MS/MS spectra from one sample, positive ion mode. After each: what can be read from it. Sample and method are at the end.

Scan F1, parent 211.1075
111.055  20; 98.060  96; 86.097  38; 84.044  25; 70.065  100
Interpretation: Ion formula C10H15N2O3+; adduct and structure open. RT = 1188 s Collision energy 50.
Peaks: 70.065 = C4H8N+ | 84.044 = C4H6NO+ | 86.097 = C5H12N+ | 98.060 = C5H8NO+ | 111.055 = C5H7N2O+

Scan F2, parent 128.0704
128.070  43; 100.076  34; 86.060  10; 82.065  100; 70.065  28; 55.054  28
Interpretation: Likely formula C6H9NO2 ([M+H]+, ion C6H10NO2+). RT = 1188 s Collision energy 50.
Peaks: 55.054 = C4H7+ | 70.065 = C4H8N+ | 82.065 = C5H8N+ | 86.060 = C4H8NO+ | 100.076 = C5H10NO+ | 128.070 = C6H10NO2+ (precursor)

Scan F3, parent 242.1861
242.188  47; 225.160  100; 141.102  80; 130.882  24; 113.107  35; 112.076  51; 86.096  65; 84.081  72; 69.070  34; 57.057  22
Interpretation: Likely formula C12H23N3O2 ([M+H]+, ion C12H24N3O2+). RT = 1188 s Collision energy 50.
Candidates for C12H23N3O2 [M+H]+, with the chance of each: 3-(4-aminobutyl)-6-(2-methylpropyl)piperazine-2,5-dione, CC(C)CC1NC(=O)C(CCCCN)NC1=O (34%) | 3-(4-aminobutyl)-6-[(2S)-butan-2-yl]piperazine-2,5-dione, CCC(C)C1NC(=O)C(CCCCN)NC1=O (in silico) (12%) | something else (54%)
Peaks: 69.070 = C5H9+ | 84.081 = C5H10N+ | 86.096 = C5H12N+ | 112.076 = C6H10NO+ | 113.107 = C6H13N2+ | 141.102 = C7H13N2O+ | 225.160 = C12H21N2O2+ | 242.188 = C12H24N3O2+ (precursor)

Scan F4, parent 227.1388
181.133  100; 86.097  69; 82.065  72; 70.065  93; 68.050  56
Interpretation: Likely formula C11H18N2O3 ([M+H]+, ion C11H19N2O3+). RT = 1189 s Collision energy 50.
Peaks: 68.050 = C4H6N+ | 70.065 = C4H8N+ | 82.065 = C5H8N+ | 86.097 = C5H12N+ | 181.133 = C10H17N2O+

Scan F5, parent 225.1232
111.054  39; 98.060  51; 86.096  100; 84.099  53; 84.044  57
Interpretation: Ion formula C11H17N2O3+; adduct and structure open. RT = 1189 s Collision energy 50.
Candidates for C11H18N2O4 [M+H-H2O]+, with the chance of each: Pyroglutamylleucine, CC(C)CC(NC(=O)C1CCC(=O)N1)C(=O)O (11%) | something else (89%)
Peaks: 84.044 = C4H6NO+ | 86.096 = C5H12N+ | 98.060 = C5H8NO+ | 111.054 = C5H7N2O+

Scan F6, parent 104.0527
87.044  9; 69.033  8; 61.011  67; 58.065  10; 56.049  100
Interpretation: Likely formula C4H9NS ([M+H]+, ion C4H10NS+). RT = 1189 s Collision energy 50.
Candidates for C4H9NS [M+H]+, with the chance of each: CSCCC=N (in silico) (17%) | 1-(methylsulfanylmethyl)aziridine, CSCN1CC1 (10%) | N-(methylsulfanylmethyl)ethenamine, C=CNCSC (5%) | something else (68%)
Peaks: 56.049 = C3H6N+ | 58.065 = C3H8N+ | 61.011 = C2H5S+

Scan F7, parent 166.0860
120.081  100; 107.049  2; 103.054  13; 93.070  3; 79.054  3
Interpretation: C9H11NO2, seen as [M+H]+. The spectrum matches Phenylalanine, NC(Cc1ccccc1)C(=O)O (MSI level 2). RT = 1189 s Collision energy 50.
Peaks: 79.054 = C6H7+ | 93.070 = C7H9+ | 103.054 = C8H7+ | 107.049 = C7H7O+ | 120.081 = C8H10N+

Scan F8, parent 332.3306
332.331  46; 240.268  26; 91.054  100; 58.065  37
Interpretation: [M]+ of C23H42N: Benzyl-dimethyl-tetradecylammonium, CCCCCCCCCCCCCC[N+](C)(C)Cc1ccccc1, or an isomer much like it. Likely class: Benzene and substituted derivatives. RT = 1189 s Collision energy 50.
Candidates for C23H42N [M]+, with the chance of each: Benzyl-dimethyl-tetradecylammonium, CCCCCCCCCCCCCC[N+](C)(C)Cc1ccccc1 (97%) | something else (3%)
Peaks: 58.065 = C3H8N+ | 91.054 = C7H7+ | 240.268 = C16H34N+ | 332.331 = C23H42N+ (precursor)

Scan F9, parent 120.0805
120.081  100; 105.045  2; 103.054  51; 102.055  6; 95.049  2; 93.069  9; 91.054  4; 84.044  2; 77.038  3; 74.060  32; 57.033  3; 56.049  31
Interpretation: Ion formula C8H10N+; adduct and structure open. May be an in-source fragment. RT = 1189 s Collision energy 50.
Peaks: 56.049 = C3H6N+ | 77.038 = C6H5+ | 91.054 = C7H7+ | 93.069 = C7H9+ | 103.054 = C8H7+ | 120.081 = C8H10N+ (precursor)

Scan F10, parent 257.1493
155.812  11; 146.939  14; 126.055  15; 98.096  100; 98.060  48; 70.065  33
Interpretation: Likely formula C12H20N2O4 ([M+H]+, ion C12H21N2O4+). Likely class: Carboxylic acids and derivatives. RT = 1190 s Collision energy 50.
Candidates for C12H20N2O4 [M+H]+, with the chance of each: CCC(C)C(NC(=O)CN1CCCC1=O)C(=O)O (10%) | CC(C)CC(NC(=O)C1CCCN1C=O)C(=O)O (in silico) (6%) | CCC(C)C(NC(=O)C1CCCN1C=O)C(=O)O (in silico) (5%) | CC(C)CC(NC(=O)CN1CCCC1=O)C(=O)O (3%) | something else (76%)
Peaks: 70.065 = C4H8N+ | 98.060 = C5H8NO+ | 98.096 = C6H12N+ | 126.055 = C6H8NO2+

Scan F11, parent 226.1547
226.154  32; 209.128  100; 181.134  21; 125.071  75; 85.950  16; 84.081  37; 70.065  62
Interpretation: Likely formula C11H19N3O2 ([M+H]+, ion C11H20N3O2+). Likely class: Carboxylic acids and derivatives. RT = 1190 s Collision energy 50.
Candidates for C11H19N3O2 [M+H]+, with the chance of each: NCCCCC1NC(=O)C2CCCN2C1=O (30%) | something else (70%)
Peaks: 70.065 = C4H8N+ | 84.081 = C5H10N+ | 125.071 = C6H9N2O+ | 181.134 = C10H17N2O+ | 209.128 = C11H17N2O2+ | 226.154 = C11H20N3O2+ (precursor)

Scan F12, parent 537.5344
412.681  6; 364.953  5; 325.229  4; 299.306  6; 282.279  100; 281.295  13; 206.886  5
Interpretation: Likely formula C34H68N2O2 ([M+H]+, ion C34H69N2O2+). RT = 1190 s Collision energy 50.
Candidates for C34H68N2O2 [M+H]+, with the chance of each: N-[2-(hexadecanoylamino)ethyl]hexadecanamide, CCCCCCCCCCCCCCCC(=O)NCCNC(=O)CCCCCCCCCCCCCCC (55%) | 2-hexyl-N-[2-(2-hexyldecanoylamino)ethyl]decanamide, CCCCCCCCC(CCCCCC)C(=O)NCCNC(=O)C(CCCCCC)CCCCCCCC (4%) | something else (41%)
Peaks: 281.295 = C18H37N2+ | 282.279 = C18H36NO+ | 299.306 = C18H39N2O+

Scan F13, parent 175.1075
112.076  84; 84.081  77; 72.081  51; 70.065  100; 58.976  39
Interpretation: Ion formula C7H15N2O3+; adduct and structure open. RT = 1190 s Collision energy 50.
Candidates for C7H14N2O3 [M+H]+, with the chance of each: N-epsilon-Formyl-L-lysine, NC(CCCCNC=O)C(=O)O (20%) | something else (80%)
Peaks: 70.065 = C4H8N+ | 72.081 = C4H10N+ | 84.081 = C5H10N+ | 112.076 = C6H10NO+

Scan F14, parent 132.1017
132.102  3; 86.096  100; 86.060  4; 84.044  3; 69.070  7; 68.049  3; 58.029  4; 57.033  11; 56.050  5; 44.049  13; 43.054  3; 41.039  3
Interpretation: C6H13NO2, [M+H]+: Leucine or an isomer (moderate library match). CC(C)CC(N)C(=O)O The isomer Norleucine (CCCCC(N)C(=O)O) fits about as well. RT = 1190 s Collision energy 50.
Peaks: 41.039 = C3H5+ | 43.054 = C3H7+ | 44.049 = C2H6N+ | 69.070 = C5H9+ | 86.096 = C5H12N+ | 132.102 = C6H14NO2+ (precursor)

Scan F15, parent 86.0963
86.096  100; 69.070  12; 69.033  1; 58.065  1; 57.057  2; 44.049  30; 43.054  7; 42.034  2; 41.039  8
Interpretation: Ion formula C5H12N+; adduct and structure open. May be an in-source fragment. RT = 1191 s Collision energy 50.
Peaks: 41.039 = C3H5+ | 42.034 = C2H4N+ | 43.054 = C3H7+ | 44.049 = C2H6N+ | 58.065 = C3H8N+ | 69.070 = C5H9+ | 86.096 = C5H12N+ (precursor)

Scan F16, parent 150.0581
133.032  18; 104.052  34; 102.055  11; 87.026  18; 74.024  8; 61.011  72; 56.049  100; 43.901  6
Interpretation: Putatively Methionine (C5H11NO2S, [M+H]+): CSCCC(N)C(=O)O. RT = 1191 s Collision energy 50.
Peaks: 56.049 = C3H6N+ | 61.011 = C2H5S+ | 74.024 = C2H4NO2+ | 87.026 = C4H7S+ | 102.055 = C4H8NO2+ | 104.052 = C4H10NS+ | 133.032 = C5H9O2S+

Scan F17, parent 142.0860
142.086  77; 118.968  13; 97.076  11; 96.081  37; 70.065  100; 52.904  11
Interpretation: Ion formula C7H12NO2+; adduct and structure open. RT = 1191 s Collision energy 50.
Peaks: 70.065 = C4H8N+ | 96.081 = C6H10N+ | 142.086 = C7H12NO2+ (precursor)

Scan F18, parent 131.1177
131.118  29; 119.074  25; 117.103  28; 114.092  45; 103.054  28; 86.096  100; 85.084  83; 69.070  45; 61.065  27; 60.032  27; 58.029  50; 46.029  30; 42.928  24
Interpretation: Likely formula C6H14N2O ([M+H]+, ion C6H15N2O+). RT = 1192 s Collision energy 50.
Candidates for C6H14N2O [M+H]+, with the chance of each: N-(5-aminopentyl)formamide, NCCCCCNC=O (45%) | something else (55%)
Peaks: 46.029 = CH4NO+ | 58.029 = C2H4NO+ | 61.065 = C3H9O+ | 69.070 = C5H9+ | 86.096 = C5H12N+ | 114.092 = C6H12NO+ | 131.118 = C6H15N2O+ (precursor)

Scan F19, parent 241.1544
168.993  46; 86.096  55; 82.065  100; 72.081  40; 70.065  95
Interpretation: Likely formula C12H20N2O3 ([M+H]+, ion C12H21N2O3+). RT = 1192 s Collision energy 50.
Peaks: 70.065 = C4H8N+ | 72.081 = C4H10N+ | 82.065 = C5H8N+ | 86.096 = C5H12N+

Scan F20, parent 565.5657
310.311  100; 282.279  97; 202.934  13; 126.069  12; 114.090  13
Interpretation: Ion formula C36H73N2O2+; adduct and structure open. RT = 1192 s Collision energy 50.
Candidates for C36H72N2O2 [M+H]+, with the chance of each: N-[2-(hexadecanoylamino)ethyl]octadecanamide, CCCCCCCCCCCCCCCCCC(=O)NCCNC(=O)CCCCCCCCCCCCCCC (37%) | N-[4-(hexadecanoylamino)butyl]hexadecanamide, CCCCCCCCCCCCCCCC(=O)NCCCCNC(=O)CCCCCCCCCCCCCCC (3%) | something else (60%)
Peaks: 282.279 = C18H36NO+ | 310.311 = C20H40NO+

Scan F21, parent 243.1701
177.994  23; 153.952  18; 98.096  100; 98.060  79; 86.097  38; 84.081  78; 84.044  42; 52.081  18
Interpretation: Ion formula C12H23N2O3+; adduct and structure open. RT = 1192 s Collision energy 50.
Peaks: 84.044 = C4H6NO+ | 84.081 = C5H10N+ | 86.097 = C5H12N+ | 98.060 = C5H8NO+ | 98.096 = C6H12N+

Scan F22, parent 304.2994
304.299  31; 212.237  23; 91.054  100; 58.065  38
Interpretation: Ion formula C21H38N+; adduct and structure open. RT = 1192 s Collision energy 50.
Peaks: 58.065 = C3H8N+ | 91.054 = C7H7+ | 212.237 = C14H30N+ | 304.299 = C21H38N+ (precursor)

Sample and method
Acquired on: Thermo Orbitrap Exploris 240
Sample: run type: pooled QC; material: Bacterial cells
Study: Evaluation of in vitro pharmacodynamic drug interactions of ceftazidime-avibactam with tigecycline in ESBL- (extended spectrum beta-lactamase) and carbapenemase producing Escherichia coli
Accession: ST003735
